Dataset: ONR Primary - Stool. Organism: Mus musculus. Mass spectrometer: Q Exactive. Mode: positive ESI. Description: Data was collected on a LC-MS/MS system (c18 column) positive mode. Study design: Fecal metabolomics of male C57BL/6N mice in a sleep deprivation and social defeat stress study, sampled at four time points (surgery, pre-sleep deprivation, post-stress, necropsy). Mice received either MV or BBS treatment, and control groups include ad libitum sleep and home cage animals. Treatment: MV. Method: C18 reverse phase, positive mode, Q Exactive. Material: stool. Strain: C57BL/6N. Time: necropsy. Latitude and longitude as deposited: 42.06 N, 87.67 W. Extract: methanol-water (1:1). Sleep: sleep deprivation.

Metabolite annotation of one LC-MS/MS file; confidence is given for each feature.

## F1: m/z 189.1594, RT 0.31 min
84.0808=100 (C5H10N+ (C4H11NO2 lost))
130.0861=75 (C6H12NO2+ (C3H9N lost))
189.1594=32 (C9H21N2O2+ precursor)
60.0811=28 (C3H10N+ (C6H11NO2 lost))
129.1020=26 (C6H13N2O+ (C3H8O lost))
126.0912=25 (C7H12NO+ (C2H9NO lost))
100.0755=18 (C5H10NO+ (C4H11NO lost))
72.0810=18 (C4H10N+ (C5H11NO2 lost))
172.0966=16
114.0912=11 (C6H12NO+ (C3H9NO lost))
86.0600=10 (C4H8NO+ (C5H13NO lost))
144.1017=10 (C7H14NO2+ (C2H7N lost))
147.0137=10
184.0121=9
128.0703=9
112.0754=8 (C6H10NO+ (C3H11NO lost))
87.0439=8 (C4H7O2+ (C5H14N2 lost))
70.0653=7 (C4H8N+ (C5H13NO2 lost))
Result: Ion formula C9H21N2O2+; adduct and structure open.

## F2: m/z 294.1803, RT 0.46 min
84.0808=100 (C5H10N+)
129.1021=21 (C6H13N2O+ (C9H11NO2 lost))
294.1808=20 (C15H24N3O3+ precursor)
120.0808=11 (C8H10N+ (C7H14N2O3 lost))
102.0913=11 (C5H12NO+ (C10H12N2O2 lost))
206.1172=10 (C12H16NO2+ (C3H8N2O lost))
276.1445=10
72.0810=9 (C4H10N+)
136.0756=9 (C8H10NO+ (C7H14N2O2 lost))
130.0861=9 (C6H12NO2+ (C9H12N2O lost))
230.1384=8
70.0653=8 (C4H8N+)
136.0395=8 (C7H6NO2+ (C8H18N2O lost))
147.1128=7 (C6H15N2O2+ (C9H9NO lost))
258.1331=7
86.0965=6 (C5H12N+)
101.1072=6 (C5H13N2+ (C10H11NO3 lost))
84.0443=5 (C4H6NO+)
Result: Ion formula C15H24N3O3+; adduct and structure open. Likely class: Carboxylic acids and derivatives.

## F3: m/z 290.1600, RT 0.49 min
290.1579=100 (C13H24NO6+ precursor)
85.0284=95 (C4H5O2+)
84.0809=86 (C5H10N+)
174.0382=78
86.0965=61 (C5H12N+)
70.0653=52 (C4H8N+)
111.0440=44 (C6H7O2+ (C7H17NO4 lost))
187.1435=42
129.0544=32 (C6H9O3+ (C7H15NO3 lost))
72.0811=31 (C4H10N+)
213.0758=26 (C10H13O5+ (C3H11NO lost))
143.1178=23
116.0706=22 (C5H10NO2+ (C8H14O4 lost))
60.0812=22 (C3H10N+)
130.0864=22 (C6H12NO2+ (C7H12O4 lost))
74.0604=21 (C3H8NO+)
100.0757=20 (C5H10NO+ (C8H14O5 lost))
144.1019=20 (C7H14NO2+ (C6H10O4 lost))
Result: [M+H]+ of CAR 6:1;O2, C13H23NO6 (rule-based lipid annotation).

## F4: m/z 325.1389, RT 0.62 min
325.1393=100 (C15H21N2O6+ precursor)
96.0443=69 (C5H6NO+)
84.0808=67 (C5H10N+)
70.0653=40 (C4H8N+)
130.0860=22 (C6H12NO2+ (C9H9NO4 lost))
84.0445=22 (C4H6NO+)
122.0719=18 (C8H10O+•)
86.0966=11 (C5H12N+)
102.0549=11 (C4H8NO2+)
213.1228=10 (C10H17N2O3+ (C5H4O3 lost))
116.0703=10 (C5H10NO2+)
110.0714=10
83.0493=8 (C5H7O+)
156.0774=8
72.0808=7 (C4H10N+)
307.1299=7 (C15H19N2O5+ (H2O lost))
130.0502=7 (C5H8NO3+ (C10H13NO3 lost))
129.1020=6 (C6H13N2O+ (C9H8O5 lost))
Result: Ion formula probably C15H21N2O6+.

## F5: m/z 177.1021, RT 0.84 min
120.0806=100 (C8H10N+ (C2H3NO lost))
160.0390=14
172.9421=9
145.0757=8 (C9H9N2+ (CH4O lost))
132.0806=8 (C9H10N+ (CH3NO lost))
119.0488=7 (C8H7O+ (C2H6N2 lost))
56.9652=7
89.0596=6
177.1025=6 (C10H13N2O+ precursor)
Result: Ion formula C10H13N2O+; adduct and structure open. Possibly formed in the source.

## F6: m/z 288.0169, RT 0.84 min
242.0114=100 (C9H8NO5S+ (CH2O2 lost))
162.0547=69 (C9H8NO2+ (CH2O5S lost))
84.0810=13
86.0964=5
130.0865=4
Result: C10H10NO7S+; most likely C10H9NO7S as [M+H]+. No structure assigned.
Possible structures for C10H9NO7S [M+H]+ (probability): O=C(O)CC1C(=O)Nc2ccc(OS(=O)(=O)O)cc21 (in silico) 14%; not listed 86%

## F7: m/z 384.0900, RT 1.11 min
162.0547=100 (C9H8NO2+)
208.0604=41 (C10H10NO4+ (C6H8O6 lost))
190.0499=35 (C10H8NO3+ (C6H10O7 lost))
85.0283=9 (C4H5O2+)
141.0185=8 (C6H5O4+)
70.0653=7 (C4H8N+)
183.9385=6
159.0273=6
Result: C16H18NO10+; most likely C16H17NO10 as [M+H]+. No structure assigned.

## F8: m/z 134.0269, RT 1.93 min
88.0215=100 (C3H6NS+ (CH2O2 lost))
134.0268=17 (C4H8NO2S+ precursor)
Result: [M+H]+ of Thiazolidine-4-carboxylic acid (C4H7NO2S); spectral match. O=C(O)C1CSCN1

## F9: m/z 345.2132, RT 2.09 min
186.1234=100 (C8H16N3O2+ (C7H13NO3 lost))
84.0807=69 (C5H10N+)
72.0810=66 (C4H10N+)
130.0859=56 (C6H12NO2+)
86.0964=44 (C5H12N+)
327.1006=33
70.0654=32 (C4H8N+)
214.1186=28 (C9H16N3O3+ (C6H13NO2 lost))
141.1021=24 (C7H13N2O+)
127.0871=12 (C6H11N2O+)
156.0464=11
87.0554=9 (C3H7N2O+)
118.1328=8 (C5H16N3+)
110.0713=8 (C5H8N3+)
116.0705=8 (C5H10NO2+)
184.9645=8
88.0393=7 (C3H6NO2+)
Result: C15H29N4O5+; most likely C15H28N4O5 as [M+H]+. No structure assigned.
Possible structures for C15H28N4O5 [M+H]+ (probability): Asn-Val-Ile, CCC(C)C(NC(=O)C(NC(=O)C(N)CC(N)=O)C(C)C)C(=O)O 16%; Asn-Val-Leu, CC(C)CC(NC(=O)C(NC(=O)C(N)CC(N)=O)C(C)C)C(=O)O 6%; not listed 78%

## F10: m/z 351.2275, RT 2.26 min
84.0807=100 (C5H10N+)
351.2283=94 (C19H31N2O4+ precursor)
222.1482=67 (C13H20NO2+ (C6H11NO2 lost))
130.0863=39 (C6H12NO2+)
204.1383=31 (C13H18NO+ (C6H13NO3 lost))
70.0654=25 (C4H8N+)
86.0965=22 (C5H12N+)
72.0809=9 (C4H10N+)
306.2065=6 (C18H28NO3+ (CH3NO lost))
188.0701=5 (C11H10NO2+ (C8H21NO2 lost))
116.0699=4 (C5H10NO2+)
Result: C19H31N2O4+ fits the precursor and fragments; [M+H]+ of C19H30N2O4. Structure not assigned.

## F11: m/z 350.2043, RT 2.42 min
136.0613=100 (C4H10NO4+)
84.0808=69 (C5H10N+)
86.0964=38 (C5H12N+)
237.1212=34 (C10H18N2NaO3+ (C6H11NO lost))
72.0809=28 (C4H10N+)
182.0817=24 (C9H12NO3+ (C7H17N2NaO lost))
120.0805=20 (C8H10N+)
140.0681=20 (C5H11NNaO2+)
70.0653=19 (C4H8N+)
52.9311=14
Result: C16H29N3NaO4+; most likely C16H29N3O4 as [M+Na]+. No structure assigned. This ion alone may not settle the call.

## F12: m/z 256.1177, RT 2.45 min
156.0806=100 (C11H10N+ (CH8O5 lost))
238.1075=67 (C12H16NO4+ (H2O lost))
101.0598=42 (C5H9O2+ (C7H9NO3 lost))
210.1122=39 (C11H16NO3+ (CH2O2 lost))
55.0547=29 (C4H7+)
192.1021=21 (C11H14NO2+ (CH2O2 + H2O lost))
150.0550=21 (C8H8NO2+ (C4H10O3 lost))
84.0807=12 (C5H10N+ (C7H8O5 lost))
86.0964=11 (C5H12N+ (C7H6O5 lost))
70.0653=11 (C4H8N+ (C8H10O5 lost))
83.0492=10 (C5H7O+ (C7H11NO4 lost))
84.9599=10
140.0686=9
182.1175=8 (C10H16NO2+ (C2H2O3 lost))
158.9275=8
238.1793=7
232.9281=6
99.9732=5
Result: Ion formula C12H18NO5+; adduct and structure open. Likely class: Carboxylic acids and derivatives.
